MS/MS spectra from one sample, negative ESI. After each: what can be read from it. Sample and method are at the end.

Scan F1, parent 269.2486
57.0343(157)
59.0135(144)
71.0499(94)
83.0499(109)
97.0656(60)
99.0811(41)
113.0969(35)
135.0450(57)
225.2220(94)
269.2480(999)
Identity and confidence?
Ion C17H33O2-, likely [M-H]- of C17H34O2; structure open. Retention time: 69 s. Energy setting: 35.
Assigned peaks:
57.0343: C3H5O-
59.0135: C2H3O2-
71.0499: C4H7O-
83.0499: C5H7O-
97.0656: C6H9O-
99.0811: C6H11O-
113.0969: C7H13O-
225.2220: C15H29O- (C2H4O lost)
269.2480: precursor

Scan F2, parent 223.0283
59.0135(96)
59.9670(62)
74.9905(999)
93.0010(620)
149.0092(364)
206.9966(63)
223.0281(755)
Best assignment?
Level 4: C7H11O6S-. Retention time: 94 s. Energy setting: 35.
Assigned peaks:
59.0135: C2H3O2-
74.9905: C2H3OS-
93.0010: C2H5O2S-
149.0092: C4H5O6- (C3H6S lost)
206.9966: C6H7O6S- (CH4 lost)
223.0281: precursor

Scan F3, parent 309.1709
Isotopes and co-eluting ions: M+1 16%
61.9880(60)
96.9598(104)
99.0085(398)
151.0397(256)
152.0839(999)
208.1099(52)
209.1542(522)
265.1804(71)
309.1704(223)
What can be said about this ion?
Composition C17H25O5-; not identified further. Retention time: 97 s. Energy setting: 35.
Assigned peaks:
99.0085: C4H3O3-
151.0397: C8H7O3-
152.0839: C9H12O2-•
209.1542: C13H21O2-
265.1804: C16H25O3- (CO2 lost)
309.1704: precursor

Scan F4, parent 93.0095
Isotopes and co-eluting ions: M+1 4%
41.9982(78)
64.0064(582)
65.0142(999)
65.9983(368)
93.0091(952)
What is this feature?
Ion C4HN2O-, likely [M-H]- of C4H2N2O; structure open. Retention time: 82 s. Energy setting: 35.
Assigned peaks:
64.0064: C3N2-•
65.0142: C3HN2- (CO lost)
65.9983: C3NO- (HCN lost)
93.0091: precursor
Possible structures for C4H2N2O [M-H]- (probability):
44% 2-(hydroxymethylidene)propanedinitrile, N#CC(C#N)=CO
56% other

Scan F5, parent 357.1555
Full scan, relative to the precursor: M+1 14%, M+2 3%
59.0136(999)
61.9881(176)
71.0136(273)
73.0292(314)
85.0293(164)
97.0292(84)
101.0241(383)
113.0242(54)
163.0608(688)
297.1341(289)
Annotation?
Composition C17H25O8-; not identified further. Retention time: 130 s. Energy setting: 35.
Assigned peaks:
59.0136: C2H3O2-
71.0136: C3H3O2-
73.0292: C3H5O2-
85.0293: C4H5O2-
97.0292: C5H5O2-
101.0241: C4H5O3-
113.0242: C5H5O3-
163.0608: C6H11O5-
297.1341: C15H21O6- (C2H4O2 lost)

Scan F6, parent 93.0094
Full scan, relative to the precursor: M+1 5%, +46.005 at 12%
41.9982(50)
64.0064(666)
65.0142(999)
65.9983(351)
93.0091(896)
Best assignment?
Ion C4HN2O-, likely [M-H]- of C4H2N2O; structure open. Retention time: 31 s. Energy setting: 35.
Assigned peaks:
64.0064: C3N2-•
65.0142: C3HN2- (CO lost)
65.9983: C3NO- (HCN lost)
93.0091: precursor
Possible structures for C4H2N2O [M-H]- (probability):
44% 2-(hydroxymethylidene)propanedinitrile, N#CC(C#N)=CO
56% other

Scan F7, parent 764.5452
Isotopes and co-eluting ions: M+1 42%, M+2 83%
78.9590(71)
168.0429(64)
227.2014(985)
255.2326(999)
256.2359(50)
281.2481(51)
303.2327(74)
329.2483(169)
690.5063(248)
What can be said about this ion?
PC 14:0_16:0, C38H76NO8P, [M+CH3COO]-; phosphatidylcholine by its class-specific fragments. Retention time: 372 s. Energy setting: 35.
Assigned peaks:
78.9590: O3P-
168.0429: C4H11NO4P-
227.2014: C14H27O2-
255.2326: C16H31O2-
281.2481: C18H33O2-
303.2327: C20H31O2-
329.2483: C22H33O2-
690.5063: C37H73NO8P- (C3H6O2 lost)

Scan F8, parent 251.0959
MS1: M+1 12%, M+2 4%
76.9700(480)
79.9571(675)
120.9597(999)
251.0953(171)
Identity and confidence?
Ion C10H19O5S-, likely [M-H]- of C10H20O5S; structure open. Class: Organic sulfonic acids and derivatives. Retention time: 84 s. Energy setting: 35.
Assigned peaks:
76.9700: CHO2S-
120.9597: C2HO4S-
251.0953: precursor
Possible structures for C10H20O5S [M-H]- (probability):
47% 2-octoxy-2-oxoethanesulfonic acid, CCCCCCCCOC(=O)CS(=O)(=O)O
6% 2-(6-methylheptoxy)-2-oxoethanesulfonic acid, CC(C)CCCCCOC(=O)CS(=O)(=O)O
5% CCCCC(CC)COC(=O)CS(=O)(=O)O (in silico)
42% other

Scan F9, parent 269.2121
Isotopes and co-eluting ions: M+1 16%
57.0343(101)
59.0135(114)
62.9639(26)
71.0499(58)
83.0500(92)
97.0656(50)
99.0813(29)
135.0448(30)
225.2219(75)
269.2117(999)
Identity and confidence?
Composition C16H29O3-; not identified further. Class: Fatty Acyls. Retention time: 70 s. Energy setting: 35.
Assigned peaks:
57.0343: C3H5O-
59.0135: C2H3O2-
71.0499: C4H7O-
83.0500: C5H7O-
97.0656: C6H9O-
99.0813: C6H11O-
225.2219: C15H29O- (CO2 lost)
269.2117: precursor

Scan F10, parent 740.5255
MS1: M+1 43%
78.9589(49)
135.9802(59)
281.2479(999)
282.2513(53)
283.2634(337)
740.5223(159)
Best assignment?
Ion C41H75NO8P-, likely [M-H]- of C41H76NO8P; structure open. Class: Glycerophospholipids. Retention time: 114 s. Energy setting: 35.
Assigned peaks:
78.9589: O3P-
135.9802: C2H3NO4P-
281.2479: C18H33O2-
283.2634: C18H35O2-
740.5223: precursor
Possible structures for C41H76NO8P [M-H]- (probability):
21% CCCCCCCCC=CCCCCCCCC(=O)OC(COC(=O)CCCCCCCCCCCCCCCCC)COP(=O)(O)OCC#N (in silico)
79% other

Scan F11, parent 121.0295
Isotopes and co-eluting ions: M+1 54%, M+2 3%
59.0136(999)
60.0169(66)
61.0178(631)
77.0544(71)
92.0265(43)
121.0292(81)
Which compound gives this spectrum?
No confident match or formula. Retention time: 137 s. Energy setting: 35.

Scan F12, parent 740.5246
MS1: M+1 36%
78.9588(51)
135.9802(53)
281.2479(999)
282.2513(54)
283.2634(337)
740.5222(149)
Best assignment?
Ion C41H75NO8P-, likely [M-H]- of C41H76NO8P; structure open. Class: Glycerophospholipids. Retention time: 168 s. Energy setting: 35.
Assigned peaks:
78.9588: O3P-
135.9802: C2H3NO4P-
281.2479: C18H33O2-
283.2634: C18H35O2-
740.5222: precursor
Possible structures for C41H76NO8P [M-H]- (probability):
21% CCCCCCCCC=CCCCCCCCC(=O)OC(COC(=O)CCCCCCCCCCCCCCCCC)COP(=O)(O)OCC#N (in silico)
79% other

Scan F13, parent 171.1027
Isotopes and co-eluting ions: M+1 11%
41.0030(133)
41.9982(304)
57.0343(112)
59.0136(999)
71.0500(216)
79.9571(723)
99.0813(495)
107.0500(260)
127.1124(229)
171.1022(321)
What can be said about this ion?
Composition C9H15O3-; not identified further. Retention time: 101 s. Energy setting: 35.
Assigned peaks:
41.0030: C2HO-
57.0343: C3H5O-
59.0136: C2H3O2-
71.0500: C4H7O-
99.0813: C6H11O- (C3H4O2 lost)
107.0500: C7H7O- (C2H8O2 lost)
127.1124: C8H15O- (CO2 lost)
171.1022: precursor

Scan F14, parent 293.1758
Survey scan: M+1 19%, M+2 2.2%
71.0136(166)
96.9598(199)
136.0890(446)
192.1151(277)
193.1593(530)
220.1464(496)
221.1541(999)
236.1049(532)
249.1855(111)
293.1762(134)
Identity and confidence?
Unknown. Retention time: 53 s. Energy setting: 35.

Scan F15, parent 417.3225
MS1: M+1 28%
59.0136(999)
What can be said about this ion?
Composition C23H45O6-; not identified further. Retention time: 100 s. Energy setting: 35.
Assigned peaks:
59.0136: C2H3O2-

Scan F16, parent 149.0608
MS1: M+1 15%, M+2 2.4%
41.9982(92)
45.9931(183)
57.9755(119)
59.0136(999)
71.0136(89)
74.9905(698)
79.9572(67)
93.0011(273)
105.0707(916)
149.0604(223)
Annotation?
Ion C9H9O2-, likely [M-H]- of C9H10O2; structure open. Retention time: 164 s. Energy setting: 35.
Assigned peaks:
59.0136: C2H3O2- (C7H6 lost)
71.0136: C3H3O2- (C6H6 lost)
105.0707: C8H9- (CO2 lost)
149.0604: precursor

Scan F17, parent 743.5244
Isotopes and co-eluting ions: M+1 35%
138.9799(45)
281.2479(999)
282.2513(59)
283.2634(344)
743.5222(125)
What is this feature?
Level 4: C41H77O9P | [M-H]-. Retention time: 249 s. Energy setting: 35.
Assigned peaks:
138.9799: C2H4O5P-
281.2479: C18H33O2-
283.2634: C18H35O2-
743.5222: precursor

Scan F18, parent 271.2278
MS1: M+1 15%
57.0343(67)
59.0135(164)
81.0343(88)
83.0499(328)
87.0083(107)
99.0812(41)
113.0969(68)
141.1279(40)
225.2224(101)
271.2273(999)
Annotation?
Composition C16H31O3-; not identified further. Class: Fatty Acyls. Retention time: 95 s. Energy setting: 35.
Assigned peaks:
57.0343: C3H5O-
59.0135: C2H3O2-
81.0343: C5H5O-
83.0499: C5H7O-
87.0083: C3H3O3-
99.0812: C6H11O-
113.0969: C7H13O-
141.1279: C9H17O-
225.2224: C15H29O- (CH2O2 lost)
271.2273: precursor

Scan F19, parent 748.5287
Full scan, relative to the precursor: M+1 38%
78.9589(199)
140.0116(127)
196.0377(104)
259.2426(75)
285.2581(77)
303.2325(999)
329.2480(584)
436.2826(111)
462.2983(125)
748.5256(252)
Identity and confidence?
Ion C43H75NO7P-, likely [M-H]- of C43H76NO7P; structure open. Class: Glycerophospholipids. Retention time: 323 s. Energy setting: 35.
Assigned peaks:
78.9589: O3P-
140.0116: C2H7NO4P-
196.0377: C5H11NO5P-
259.2426: C19H31-
285.2581: C21H33-
303.2325: C20H31O2-
329.2480: C22H33O2-
436.2826: C21H43NO6P-
462.2983: C23H45NO6P-
748.5256: precursor

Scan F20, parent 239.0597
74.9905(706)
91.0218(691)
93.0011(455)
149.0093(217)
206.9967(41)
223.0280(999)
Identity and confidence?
C8H15O6S- fits the precursor and fragments; [M-H]- of C8H16O6S. Structure not assigned. Retention time: 64 s. Energy setting: 35.
Assigned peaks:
74.9905: C2H3OS-
91.0218: C3H7OS-
93.0011: C2H5O2S-
149.0093: C4H5O6- (C4H10S lost)
223.0280: C7H11O6S- (CH4 lost)

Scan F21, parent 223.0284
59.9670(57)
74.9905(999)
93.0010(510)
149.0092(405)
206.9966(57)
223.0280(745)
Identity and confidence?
Precursor ion composition C7H11O6S-; no structure assigned. Co-elutes with F20, which gives this ion as a fragment: possibly formed in the source. Retention time: 65 s. Energy setting: 35.
Assigned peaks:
74.9905: C2H3OS-
93.0010: C2H5O2S-
149.0092: C4H5O6- (C3H6S lost)
206.9966: C6H7O6S- (CH4 lost)
223.0280: precursor

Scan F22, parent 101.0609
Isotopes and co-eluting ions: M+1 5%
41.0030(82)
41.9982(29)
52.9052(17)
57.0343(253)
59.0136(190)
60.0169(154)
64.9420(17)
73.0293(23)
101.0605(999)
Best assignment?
Ion C5H9O2-, likely [M-H]- of C5H10O2; structure open. Retention time: 5 s. Energy setting: 35.
Assigned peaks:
41.0030: C2HO- (C3H8O lost)
57.0343: C3H5O- (C2H4O lost)
59.0136: C2H3O2- (C3H6 lost)
73.0293: C3H5O2- (C2H4 lost)
101.0605: precursor
Possible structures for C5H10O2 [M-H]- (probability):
25% Pivalic acid, CC(C)(C)C(=O)O
9% 2-methylbutanoate, CCC(C)C(=O)O
6% isovalerate, CC(C)CC(=O)O
4% Propyl acetate, CCCOC(C)=O
56% other

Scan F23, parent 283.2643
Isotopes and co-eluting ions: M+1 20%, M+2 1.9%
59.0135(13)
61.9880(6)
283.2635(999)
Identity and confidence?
Composition C18H35O2-; not identified further. Retention time: 215 s. Energy setting: 35.
Assigned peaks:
59.0135: C2H3O2-
283.2635: precursor

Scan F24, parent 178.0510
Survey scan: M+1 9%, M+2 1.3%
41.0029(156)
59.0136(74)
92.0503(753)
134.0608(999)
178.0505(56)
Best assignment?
Ion C9H8NO3-, likely [M-H]- of C9H9NO3; structure open. Retention time: 314 s. Energy setting: 35.
Assigned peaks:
41.0029: C2HO-
59.0136: C2H3O2-
92.0503: C6H6N- (C3H2O3 lost)
134.0608: C8H8NO- (CO2 lost)
178.0505: precursor
Possible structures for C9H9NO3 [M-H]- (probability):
46% N-Acetylanthranilic acid, CC(=O)Nc1ccccc1C(=O)O
19% 4-Acetamidobenzoic acid, CC(=O)Nc1ccc(C(=O)O)cc1
35% other

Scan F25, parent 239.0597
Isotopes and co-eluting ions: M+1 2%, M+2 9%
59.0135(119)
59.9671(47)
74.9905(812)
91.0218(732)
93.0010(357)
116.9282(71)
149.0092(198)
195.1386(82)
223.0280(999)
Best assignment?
Formula only (level 4): C8H16O6S, [M-H]-. Retention time: 133 s. Energy setting: 35.
Assigned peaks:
59.0135: C2H3O2-
74.9905: C2H3OS-
91.0218: C3H7OS-
93.0010: C2H5O2S-
149.0092: C4H5O6- (C4H10S lost)
223.0280: C7H11O6S- (CH4 lost)

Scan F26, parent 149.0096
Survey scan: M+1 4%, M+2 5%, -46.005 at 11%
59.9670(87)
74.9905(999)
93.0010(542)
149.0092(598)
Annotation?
No confident match or formula. Retention time: 63 s. Energy setting: 35.

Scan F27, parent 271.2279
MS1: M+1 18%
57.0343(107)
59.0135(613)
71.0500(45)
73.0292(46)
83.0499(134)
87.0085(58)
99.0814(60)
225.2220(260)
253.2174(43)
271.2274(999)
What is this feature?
Composition C16H31O3-; not identified further. Class: Fatty Acyls. Retention time: 72 s. Energy setting: 35.
Assigned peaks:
57.0343: C3H5O-
59.0135: C2H3O2-
71.0500: C4H7O-
73.0292: C3H5O2-
83.0499: C5H7O-
87.0085: C3H3O3-
99.0814: C6H11O-
225.2220: C15H29O- (CH2O2 lost)
253.2174: C16H29O2- (H2O lost)
271.2274: precursor

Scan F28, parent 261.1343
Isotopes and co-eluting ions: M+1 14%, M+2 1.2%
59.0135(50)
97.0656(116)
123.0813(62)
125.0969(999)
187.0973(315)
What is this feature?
Composition C12H21O6-; not identified further. Class: Hydroxy acids and derivatives. Retention time: 156 s. Energy setting: 35.
Assigned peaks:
59.0135: C2H3O2-
97.0656: C6H9O-
123.0813: C8H11O-
125.0969: C8H13O-
187.0973: C9H15O4- (C3H6O2 lost)

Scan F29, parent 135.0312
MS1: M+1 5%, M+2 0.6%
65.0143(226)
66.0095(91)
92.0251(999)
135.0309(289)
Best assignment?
Ion C5H3N4O-, likely [M-H]- of C5H4N4O; structure open. Class: Imidazopyrimidines. Retention time: 343 s. Energy setting: 35.
Assigned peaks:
65.0143: C3HN2- (C2H2N2O lost)
92.0251: C4H2N3- (HNCO lost)
135.0309: precursor
Possible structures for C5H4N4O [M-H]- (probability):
26% Hypoxanthine, Oc1ncnc2nc[nH]c12
16% Allopurinol, Oc1ncnc2n[nH]cc12
5% 2-Hydroxypurine, O=c1ncc2[nH]cnc2[nH]1
53% other

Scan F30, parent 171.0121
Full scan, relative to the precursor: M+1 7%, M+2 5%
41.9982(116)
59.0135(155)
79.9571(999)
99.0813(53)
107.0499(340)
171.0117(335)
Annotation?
Composition C7H7O3S-; not identified further. Class: Benzene and substituted derivatives. Retention time: 107 s. Energy setting: 35.
Assigned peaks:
59.0135: C2H3O2-
107.0499: C7H7O- (O2S lost)
171.0117: precursor

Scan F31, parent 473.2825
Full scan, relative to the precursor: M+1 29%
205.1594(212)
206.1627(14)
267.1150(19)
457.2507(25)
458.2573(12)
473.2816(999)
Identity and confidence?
Ion C28H42O4P-, likely [M-H]- of C28H43O4P; structure open. Retention time: 57 s. Energy setting: 35.
Assigned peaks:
205.1594: C14H21O-
267.1150: C14H20O3P-
457.2507: C27H38O4P- (CH4 lost)
473.2816: precursor
Possible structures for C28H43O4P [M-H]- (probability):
44% bis(2,4-ditert-butylphenyl) hydrogen phosphate, CC(C)(C)c1ccc(OP(=O)(O)Oc2ccc(C(C)(C)C)cc2C(C)(C)C)c(C(C)(C)C)c1
11% bis(3,5-ditert-butyl-4-hydroxyphenyl)phosphinic acid, CC(C)(C)c1cc(P(=O)(O)c2cc(C(C)(C)C)c(O)c(C(C)(C)C)c2)cc(C(C)(C)C)c1O
4% bis(3,5-ditert-butylphenyl) hydrogen phosphate, CC(C)(C)c1cc(OP(=O)(O)Oc2cc(C(C)(C)C)cc(C(C)(C)C)c2)cc(C(C)(C)C)c1
41% other

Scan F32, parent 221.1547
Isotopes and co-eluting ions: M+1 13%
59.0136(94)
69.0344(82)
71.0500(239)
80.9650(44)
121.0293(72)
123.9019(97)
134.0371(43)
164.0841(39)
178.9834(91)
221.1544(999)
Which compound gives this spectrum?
Ion C14H21O2-, likely [M-H]- of C14H22O2; structure open. Retention time: 134 s. Energy setting: 35.
Assigned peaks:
59.0136: C2H3O2-
69.0344: C4H5O-
71.0500: C4H7O-
121.0293: C7H5O2-
164.0841: C10H12O2-•
221.1544: precursor

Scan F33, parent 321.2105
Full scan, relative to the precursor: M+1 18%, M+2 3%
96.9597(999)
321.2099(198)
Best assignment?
Ion C16H33O4S-, likely [M-H]- of C16H34O4S; structure open. Retention time: 56 s. Energy setting: 35.
Assigned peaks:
96.9597: HO4S-
321.2099: precursor

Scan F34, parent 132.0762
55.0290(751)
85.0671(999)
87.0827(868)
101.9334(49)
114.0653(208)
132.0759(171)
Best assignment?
No confident match or formula. Retention time: 116 s. Energy setting: 35.

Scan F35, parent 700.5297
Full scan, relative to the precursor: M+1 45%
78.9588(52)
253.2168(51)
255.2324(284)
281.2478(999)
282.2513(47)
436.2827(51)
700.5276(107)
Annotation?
Ion C39H75NO7P-, likely [M-H]- of C39H76NO7P; structure open. Class: Glycerophospholipids. Retention time: 359 s. Energy setting: 35.
Assigned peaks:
78.9588: O3P-
253.2168: C16H29O2-
255.2324: C16H31O2-
281.2478: C18H33O2-
436.2827: C21H43NO6P-
700.5276: precursor

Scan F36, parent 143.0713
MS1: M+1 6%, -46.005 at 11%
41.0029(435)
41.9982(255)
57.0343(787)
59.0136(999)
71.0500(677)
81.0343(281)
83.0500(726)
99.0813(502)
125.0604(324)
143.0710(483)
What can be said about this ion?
Composition C7H11O3-; not identified further. Retention time: 119 s. Energy setting: 35.
Assigned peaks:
41.0029: C2HO-
57.0343: C3H5O- (C4H6O2 lost)
59.0136: C2H3O2- (C5H8O lost)
71.0500: C4H7O- (C3H4O2 lost)
81.0343: C5H5O- (C2H6O2 lost)
83.0500: C5H7O- (C2H4O2 lost)
99.0813: C6H11O- (CO2 lost)
125.0604: C7H9O2- (H2O lost)
143.0710: precursor

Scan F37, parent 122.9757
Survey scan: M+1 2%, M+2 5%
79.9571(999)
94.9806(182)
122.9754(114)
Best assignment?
Ion C2H3O4S-, likely [M-H]- of C2H4O4S; structure open. Class: Organic sulfonic acids and derivatives. Retention time: 332 s. Energy setting: 35.
Assigned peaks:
94.9806: CH3O3S- (CO lost)
122.9754: precursor
Possible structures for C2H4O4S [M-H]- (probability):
48% Sulfoacetaldehyde, O=CCS(=O)(=O)O
4% oxirane-2-sulfonic acid, O=S(=O)(O)C1CO1
48% other

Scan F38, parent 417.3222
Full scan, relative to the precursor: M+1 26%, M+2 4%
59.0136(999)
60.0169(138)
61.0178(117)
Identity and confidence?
Composition C23H45O6-; not identified further. Retention time: 66 s. Energy setting: 35.
Assigned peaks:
59.0136: C2H3O2-

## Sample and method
Species: Homo sapiens
Instrument: Thermo Orbitrap Fusion Lumos Tribrid
Preparation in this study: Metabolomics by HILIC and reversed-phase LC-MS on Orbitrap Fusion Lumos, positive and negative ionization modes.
Material: CAR-T cells
Treatment: rapamycin (mTOR inhibitor)
Health: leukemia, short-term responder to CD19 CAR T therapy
Method: HILIC negative mode
Title: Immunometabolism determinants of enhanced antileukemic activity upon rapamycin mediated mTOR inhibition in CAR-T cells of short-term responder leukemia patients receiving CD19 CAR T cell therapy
